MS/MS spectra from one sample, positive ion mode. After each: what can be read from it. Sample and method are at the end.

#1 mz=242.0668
strong (>30%): 137.0472 [C7H7NO2+•] 181.0369 [C8H7NO4+•] 196.0605 [C9H10NO4+ loss of CH2O2] 224.0553 [C10H10NO5+ loss of H2O]
medium (5-30%): 110.0366 123.0442 [C7H7O2+] 125.0613 136.0412 152.0727 153.0438 153.0566 166.0136 [C7H4NO4+ loss of C3H8O2] 179.0577 [C9H9NO3+•] 180.0293 [C8H6NO4+ loss of C2H6O2] 197.0644 225.0631 [C10H11NO5+•]
weak (<5%): 97.0297 102.0929 125.0495 138.0525 154.0608 164.0358 165.0439 168.0679 182.0440 193.1410 202.1095 224.0352
-> Ion C10H12NO6+, likely [M+H]+ of C10H11NO6; structure open. Eluted at 1.2 min.
Possible structures for C10H11NO6 [M+H]+ (probability): 2,4-Dihydroxy-7,8-dimethoxy-2H-1,4-benzoxazin-3(4H)-one, COc1ccc2c(c1OC)OC(O)C(=O)N2O: 0.15 | 2,4-Dihydroxy-6,7-dimethoxy-2H-1,4-benzoxazin-3(4H)-one, COc1cc2c(cc1OC)N(O)C(=O)C(O)O2: 0.08 | COc1cc(CC(=O)O)c([N+](=O)[O-])cc1OC: 0.04 | something else: 0.73

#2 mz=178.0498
strong (>30%): 150.0551 [C8H8NO2+ loss of CO] 178.0498 [C9H8NO3+ (precursor)]
medium (5-30%): 91.0557 95.0497 [C6H7O+ loss of C3HNO2] 119.0495 [C8H7O+ loss of CHNO2] 122.0605 [C7H8NO+ loss of C2O2] 133.0285 [C8H5O2+ loss of CH3NO] 135.0318 145.0304 151.0588 172.9523
weak (<5%): 88.0229 105.0348 117.0351 123.0454 128.9523 135.9472 141.0567 146.0339 146.9628 147.0454 149.0620 154.9440 155.9768 156.9767 174.9875
-> The ion is C9H8NO3+. Eluted at 1.4 min.
Possible structures (probability): 5-Methoxyisatin, COc1ccc2c(c1)C(=O)C(=O)N2 as [M+H]+: 0.10 | 2-Hydroxy-7-methoxy-2H-1,4-benzoxazin-3(4H)-one, COc1ccc2c(c1)OC(O)C(=O)N2 as [M+H-H2O]+: 0.03 | something else: 0.87

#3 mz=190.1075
strong (>30%): 87.0446 [C4H7O2+] 130.0863 [C6H12NO2+ loss of C2H4O2]
medium (5-30%): 88.0480 88.0762 [C4H10NO+] 131.0900 167.9769 190.1074 [C8H16NO4+ (precursor)]
weak (<5%): 86.0607 99.0081 101.0601 105.9632 106.0866 116.0706 116.9664 129.0186 133.0646 139.9821 148.0967
-> The ion is C8H16NO4+. Likely class: Carboxylic acids and derivatives. Eluted at 1.7 min.

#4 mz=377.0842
strong (>30%): 377.0843 [C16H18NaO9+ (precursor)]
medium (5-30%): 215.0526 [C7H12NaO6+]
weak (<5%): 85.0294 137.0605 147.0444 163.0389 [C9H7O3+] 164.0448 166.0524 167.0555 168.0574 169.0284 178.0524 179.0318 [C7H8NaO4+] 179.0544 185.0209 [C9H6NaO3+] 186.0265 194.0451 195.0513 196.0529 197.0452 [C9H9O5+] 216.0599 231.0114 252.9707 270.9771 331.0830 359.0732 [C16H16NaO8+ loss of H2O] 360.0841
-> [M+Na]+ of C16H18O9. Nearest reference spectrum Chlorogenic Acid, O=C(C=Cc1ccc(O)c(O)c1)OC1CC(O)(C(=O)O)CC(O)C1O; the fit is partial, so an isomer is as likely. Could also be Cryptochlorogenic acid (O=C(C=Cc1ccc(O)c(O)c1)OC1C(O)CC(O)(C(=O)O)CC1O). (Organic oxygen compounds > Organooxygen compounds). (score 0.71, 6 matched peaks). Eluted at 1.8 min.

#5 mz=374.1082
strong (>30%): 166.0500 [C8H8NO3+] 194.0449 [C9H8NO4+]
medium (5-30%): 95.0496 [C6H7O+] 110.0604 [C6H8NO+] 123.0443 138.0551 [C7H8NO2+] 167.0534 178.0499 [C9H8NO3+] 195.0484 212.0554 [C9H10NO5+]
weak (<5%): 85.0290 [C4H5O2+] 122.0603 [C7H8NO+] 141.0546 149.0473 150.0551 151.0265 196.0626 213.0587
-> Formula C15H19NO10, ion [M+H]+. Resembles DIMBOA + O-Hex (COc1ccc2c(c1)OC(OC1OC(CO)C(O)C(O)C1O)C(=O)N2O) but not peak for peak; possibly an isomer. (Organooxygen compounds). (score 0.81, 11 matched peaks). Eluted at 1.9 min.

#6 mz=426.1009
strong (>30%): 185.0421 [C6H10NaO5+] 231.0475 [C7H12NaO7+]
medium (5-30%): 169.0471 [C6H10NaO4+] 186.0456 191.0554 [C7H11O6+] 203.0526 [C6H12NaO6+] 246.0366 426.1011 [C16H21NNaO11+ (precursor)]
weak (<5%): 95.0107 96.0188 97.0265 113.0210 125.0208 141.0518 157.0472 190.0472 192.0584 202.0473 204.0565 217.0345 218.0430 [C9H9NNaO4+] 232.0508 266.9831 291.9913 409.0971
-> Ion C16H21NNaO11+, likely [M+Na]+ of C16H21NO11; structure open. Likely class: Organooxygen compounds. Eluted at 1.9 min.
Possible structures for C16H21NO11 [M+Na]+ (probability): COc1ccc2c(c1OC)OC(OC1OC(CO)C(O)C(O)C1O)C(=O)N2O: 0.46 | COc1ccc2c(c1)OC(O)(C1(O)C(O)OC(CO)C(O)C1O)C(=O)N2OC: 0.05 | COc1cc2c(cc1OC)N(O)C(=O)C(OC1OC(CO)C(O)C(O)C1O)O2 (in silico): 0.04 | COc1c(CO)ccc2c1OC(OC1OC(CO)C(O)C(O)C1O)C(=O)N2O: 0.04 | something else: 0.41

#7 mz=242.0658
strong (>30%): 137.0472 [C7H7NO2+•] 181.0369 [C8H7NO4+•] 196.0605 [C9H10NO4+ loss of CH2O2] 224.0553 [C10H10NO5+ loss of H2O]
medium (5-30%): 110.0366 123.0443 [C7H7O2+] 125.0598 [C7H9O2+] 136.0393 [C7H6NO2+] 152.0706 [C8H10NO2+ loss of C2H2O4] 153.0420 153.0546 [C8H9O3+ loss of C2H3NO3] 164.0341 [C8H6NO3+ loss of C2H6O3] 165.0422 166.0135 [C7H4NO4+ loss of C3H8O2] 179.0577 [C9H9NO3+•] 180.0291 [C8H6NO4+ loss of C2H6O2] 197.0638 225.0591
weak (<5%): 95.0496 108.0448 109.0527 125.0473 138.0504 150.0551 168.0655 [C8H10NO3+ loss of C2H2O3] 180.0613 182.0404 195.0529
-> The ion is C10H12NO6+. Eluted at 2.0 min.

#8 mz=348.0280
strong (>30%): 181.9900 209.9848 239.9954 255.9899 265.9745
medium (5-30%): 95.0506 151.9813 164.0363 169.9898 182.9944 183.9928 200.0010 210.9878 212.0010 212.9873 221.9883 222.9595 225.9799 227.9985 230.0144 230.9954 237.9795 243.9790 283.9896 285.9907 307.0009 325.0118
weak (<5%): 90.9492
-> No annotation. Eluted at 2.2 min.

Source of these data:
Organism or sample type: Zea mays
Instrument: Q-Exactive
Study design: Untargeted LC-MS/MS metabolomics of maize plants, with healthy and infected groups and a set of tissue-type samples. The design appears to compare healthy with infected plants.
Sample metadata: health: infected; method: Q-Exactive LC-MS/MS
Title: 3D-Maize I
Repository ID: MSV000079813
